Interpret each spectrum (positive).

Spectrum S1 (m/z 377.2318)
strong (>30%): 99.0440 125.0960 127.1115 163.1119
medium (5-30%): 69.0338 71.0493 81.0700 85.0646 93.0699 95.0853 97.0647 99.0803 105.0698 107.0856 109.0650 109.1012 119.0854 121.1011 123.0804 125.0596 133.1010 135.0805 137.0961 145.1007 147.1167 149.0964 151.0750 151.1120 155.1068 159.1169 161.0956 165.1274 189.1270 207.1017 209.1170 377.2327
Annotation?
Peaks explained: 163.1119 C11H15O+, 149.0964 C10H13O+, 127.1115 C8H15O+, 107.0856 C8H11+, 99.0440 C5H7O2+, 95.0853 C7H11+. Tentative composition C22H33O5+. tR 215 s.

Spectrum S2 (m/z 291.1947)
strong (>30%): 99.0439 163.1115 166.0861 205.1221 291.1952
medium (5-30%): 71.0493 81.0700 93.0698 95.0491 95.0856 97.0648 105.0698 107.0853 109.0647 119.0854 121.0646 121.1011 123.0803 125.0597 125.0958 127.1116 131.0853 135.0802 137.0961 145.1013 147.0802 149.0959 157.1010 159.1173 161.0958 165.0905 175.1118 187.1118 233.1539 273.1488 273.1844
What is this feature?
Fragment formulas: 205.1221 C13H17O2+, 163.1115 C11H15O+. The ion is C18H27O3+. tR 216 s.

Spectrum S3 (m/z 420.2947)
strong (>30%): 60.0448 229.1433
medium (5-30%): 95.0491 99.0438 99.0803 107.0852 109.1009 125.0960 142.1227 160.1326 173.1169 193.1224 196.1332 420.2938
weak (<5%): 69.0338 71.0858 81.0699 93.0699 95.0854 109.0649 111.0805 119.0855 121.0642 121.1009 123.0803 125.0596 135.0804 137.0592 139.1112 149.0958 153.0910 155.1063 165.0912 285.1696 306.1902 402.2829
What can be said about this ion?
Fragment formulas: 229.1433 C12H21O4+, 160.1326 C8H18NO2+, 109.1009 C8H13+, 60.0448 C2H6NO+. Formula C21H41NO7 ([M+H]+), rings plus double bonds: 2. No structure assigned. tR 216 s.

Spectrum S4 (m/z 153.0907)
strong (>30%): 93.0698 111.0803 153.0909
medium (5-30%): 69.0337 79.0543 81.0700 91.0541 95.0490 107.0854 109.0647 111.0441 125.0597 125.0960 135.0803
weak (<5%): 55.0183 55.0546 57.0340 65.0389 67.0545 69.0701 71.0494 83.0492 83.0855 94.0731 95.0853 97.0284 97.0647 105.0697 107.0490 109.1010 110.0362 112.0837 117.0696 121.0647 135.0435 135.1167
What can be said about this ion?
Peaks explained: 111.0803 C7H11O+, 107.0854 C8H11+, 95.0490 C6H7O+, 93.0698 C7H9+. The ion is C9H13O2+. tR 216 s.

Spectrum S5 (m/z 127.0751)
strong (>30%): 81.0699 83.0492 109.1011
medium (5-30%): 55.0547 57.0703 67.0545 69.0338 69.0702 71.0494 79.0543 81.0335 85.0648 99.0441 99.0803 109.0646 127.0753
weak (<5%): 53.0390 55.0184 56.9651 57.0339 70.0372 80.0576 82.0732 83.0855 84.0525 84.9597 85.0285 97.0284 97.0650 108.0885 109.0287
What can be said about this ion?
Fragment formulas: 99.0803 C6H11O+, 83.0492 C5H7O+, 81.0699 C6H9+, 69.0702 C5H9+. The ion is C7H11O2+. tR 218 s.
Structure candidates for C7H10O2 [M+H]+, most likely first: 16% 5-methyl-3-oxohex-4-enal, CC(C)=CC(=O)CC=O; 8% ethenyl 3-methylbut-2-enoate, C=COC(=O)C=C(C)C; 76% other

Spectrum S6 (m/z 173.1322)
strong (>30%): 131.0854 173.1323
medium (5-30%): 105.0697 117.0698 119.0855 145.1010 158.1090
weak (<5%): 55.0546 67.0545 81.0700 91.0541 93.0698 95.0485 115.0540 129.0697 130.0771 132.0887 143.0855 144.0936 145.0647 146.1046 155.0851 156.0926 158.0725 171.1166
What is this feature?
Main product ions: 145.1010 C11H13+, 131.0854 C10H11+. The ion is C13H17+. tR 218 s.

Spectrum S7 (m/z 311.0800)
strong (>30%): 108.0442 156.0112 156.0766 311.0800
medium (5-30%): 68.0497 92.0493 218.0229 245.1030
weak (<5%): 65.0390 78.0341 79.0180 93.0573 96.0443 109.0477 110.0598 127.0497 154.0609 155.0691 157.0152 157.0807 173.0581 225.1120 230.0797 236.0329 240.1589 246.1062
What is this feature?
Fragment formulas: 245.1030 C12H13N4O2+, 218.0229 C6H8N3O4S+, 156.0766 C6H10N3O2+, 156.0112 C6H6NO2S+, 108.0442 C6H6NO+, 92.0493 C6H6N+. Putatively Sulfadimethoxine (C12H14N4O4S, [M+H]+): O(C)c1nc(NS(=O)(=O)c2ccc(N)cc2)cc(OC)n1 Could also be Sulfadoxine (COc1ncnc(NS(=O)(=O)c2ccc(N)cc2)c1OC). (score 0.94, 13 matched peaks). tR 218 s.

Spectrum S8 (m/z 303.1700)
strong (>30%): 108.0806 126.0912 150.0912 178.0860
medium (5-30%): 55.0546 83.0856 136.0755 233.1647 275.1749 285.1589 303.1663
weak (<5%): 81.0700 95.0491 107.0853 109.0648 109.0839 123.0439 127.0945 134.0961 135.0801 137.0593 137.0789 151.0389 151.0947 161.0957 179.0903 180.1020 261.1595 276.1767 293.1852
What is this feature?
Main product ions: 178.0860 C10H12NO2+, 150.0912 C9H12NO+, 126.0912 C7H12NO+. The ion is C17H23N2O3+. tR 219 s.

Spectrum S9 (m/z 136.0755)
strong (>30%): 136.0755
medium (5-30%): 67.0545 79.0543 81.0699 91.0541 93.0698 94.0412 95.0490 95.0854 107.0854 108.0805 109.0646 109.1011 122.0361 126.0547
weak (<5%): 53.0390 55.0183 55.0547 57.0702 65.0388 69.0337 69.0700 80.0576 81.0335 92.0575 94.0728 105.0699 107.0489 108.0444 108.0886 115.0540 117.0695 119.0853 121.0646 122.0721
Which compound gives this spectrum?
Main product ions: 108.0805 C7H10N+, 93.0698 C7H9+, 91.0541 C7H7+, 81.0699 C6H9+, 79.0543 C6H7+, 67.0545 C5H7+. The ion is C8H10NO+. tR 219 s.

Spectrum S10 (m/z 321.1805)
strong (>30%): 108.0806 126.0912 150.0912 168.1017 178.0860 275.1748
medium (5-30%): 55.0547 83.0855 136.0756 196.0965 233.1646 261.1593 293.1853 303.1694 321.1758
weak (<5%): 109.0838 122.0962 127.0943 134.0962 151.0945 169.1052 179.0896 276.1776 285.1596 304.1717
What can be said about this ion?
Fragments: 168.1017 C9H14NO2+, 150.0912 C9H12NO+, 108.0806 C7H10N+. Likely formula C17H24N2O4 ([M+H]+, ion C17H25N2O4+). tR 219 s.

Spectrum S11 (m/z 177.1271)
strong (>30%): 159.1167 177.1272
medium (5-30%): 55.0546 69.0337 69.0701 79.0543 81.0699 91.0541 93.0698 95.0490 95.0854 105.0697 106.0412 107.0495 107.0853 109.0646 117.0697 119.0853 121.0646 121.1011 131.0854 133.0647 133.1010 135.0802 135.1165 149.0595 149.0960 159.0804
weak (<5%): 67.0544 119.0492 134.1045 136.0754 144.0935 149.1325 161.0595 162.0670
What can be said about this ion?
Fragment formulas: 159.1167 C12H15+, 121.0646 C8H9O+, 95.0854 C7H11+. The ion is C12H17O+. tR 220 s.

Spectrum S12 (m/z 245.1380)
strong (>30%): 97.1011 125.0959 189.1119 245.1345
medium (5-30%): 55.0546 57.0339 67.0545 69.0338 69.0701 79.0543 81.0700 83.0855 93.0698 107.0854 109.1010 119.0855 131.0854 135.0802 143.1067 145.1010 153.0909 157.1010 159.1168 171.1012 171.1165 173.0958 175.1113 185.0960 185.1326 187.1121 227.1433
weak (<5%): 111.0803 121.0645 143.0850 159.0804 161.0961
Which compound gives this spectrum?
Peaks explained: 189.1119 C9H17O4+, 107.0854 C8H11+, 97.1011 C7H13+, 83.0855 C6H11+. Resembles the [M+H]+ spectrum of Diethyl 2-methyl-3-oxosuccinate (CCOC(=O)C(=O)C(C)C(=O)OCC, m/z 203.0914); the precursor differs by +C3H6. Ion C12H21O5+, neutral C12H20O5. The scaffold is a hypothesis. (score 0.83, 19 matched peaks). tR 225 s.

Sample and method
Sample origin: Homo sapiens
MS platform: Q Exactive
This injection: method: C18 reverse phase, positive mode, Q Exactive; time: visit 1; material: stool; treatment: sleep restriction/sleep loss; extract: ethanol-water (9:1)
Dataset: ONR Primary - Stool
MassIVE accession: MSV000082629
